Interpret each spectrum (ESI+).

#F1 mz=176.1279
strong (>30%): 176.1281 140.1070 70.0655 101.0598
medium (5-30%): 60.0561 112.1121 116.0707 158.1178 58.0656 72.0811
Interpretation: Likely formula C8H17NO3 ([M+H]+, ion C8H18NO3+). RT = 0.3 min.
Possible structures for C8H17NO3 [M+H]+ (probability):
- 5-(2-hydroxypropylamino)pentanoic acid, CC(O)CNCCCCC(=O)O: 0.33
- 5-(1-hydroxypropan-2-ylamino)pentanoic acid, CC(CO)NCCCCC(=O)O: 0.06
- other: 0.61
Annotated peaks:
- 176.1281 = C8H18NO3+ precursor
- 158.1178 = C8H16NO2+ loss of H2O
- 140.1070 = C8H14NO+ loss of 2 H2O
- 116.0707 = C5H10NO2+ loss of C3H8O
- 112.1121 = C7H14N+ loss of CH2O2 + H2O
- 101.0598 = C5H9O2+ loss of C3H9NO
- 72.0811 = C4H10N+ loss of C4H8O3
- 70.0655 = C4H8N+ loss of C4H10O3
- 58.0656 = C3H8N+ loss of C5H10O3

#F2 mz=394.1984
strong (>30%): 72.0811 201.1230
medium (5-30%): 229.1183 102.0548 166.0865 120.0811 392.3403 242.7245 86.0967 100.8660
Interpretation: Likely formula C19H27N3O6 ([M+H]+, ion C19H28N3O6+). RT = 2.6 min.
Possible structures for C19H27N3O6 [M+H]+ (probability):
- Glu-Val-Phe, CC(C)C(NC(=O)C(N)CCC(=O)O)C(=O)NC(Cc1ccccc1)C(=O)O: 0.15
- Val-Glu-Phe, CC(C)C(N)C(=O)NC(CCC(=O)O)C(=O)NC(Cc1ccccc1)C(=O)O: 0.07
- CC(C)C(NC(=O)CCC(N)C(=O)O)C(=O)NC(Cc1ccccc1)C(=O)O (in silico): 0.07
- other: 0.71
Annotated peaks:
- 229.1183 = C10H17N2O4+ loss of C9H11NO2
- 201.1230 = C9H17N2O3+ loss of C10H11NO3
- 166.0865 = C9H12NO2+
- 120.0811 = C8H10N+
- 102.0548 = C4H8NO2+
- 86.0967 = C5H12N+
- 72.0811 = C4H10N+

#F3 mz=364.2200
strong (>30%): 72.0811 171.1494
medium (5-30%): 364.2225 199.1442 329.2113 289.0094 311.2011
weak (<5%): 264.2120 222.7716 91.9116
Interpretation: [M+Na]+ of C17H31N3O4: diprotin A, CCC(C)C(N)C(=O)N1CCCC1C(=O)NC(C(=O)O)C(C)CC, or an isomer much like it. Another ion of the same compound would help confirm this. RT = 2.8 min.
Annotated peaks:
- 364.2225 = C17H31N3NaO4+ precursor
- 199.1442 = C10H19N2O2+ loss of C7H12NNaO2
- 171.1494 = C9H19N2O+ loss of C8H12NNaO3
- 72.0811 = C4H10N+

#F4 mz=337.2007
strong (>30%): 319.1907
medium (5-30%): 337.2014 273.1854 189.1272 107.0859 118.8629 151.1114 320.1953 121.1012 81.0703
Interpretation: Tentative composition C19H29O5+. Another ion of the same compound would help confirm this. RT = 4.2 min.
Annotated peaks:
- 337.2014 = C19H29O5+ precursor
- 319.1907 = C19H27O4+ loss of H2O
- 273.1854 = C18H25O2+ loss of CH2O2 + H2O
- 189.1272 = C13H17O+ loss of C6H12O4
- 151.1114 = C10H15O+ loss of C9H14O4
- 121.1012 = C9H13+
- 107.0859 = C8H11+
- 81.0703 = C6H9+

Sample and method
Sample origin: Rattus norvegicus
MS platform: Q Exactive
Preparation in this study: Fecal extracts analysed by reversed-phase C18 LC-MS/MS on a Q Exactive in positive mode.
Setting: normal light-dark cycle
Material: feces
Treatment: prebiotic diet
Dataset: ONR Primary - Rat - fecal
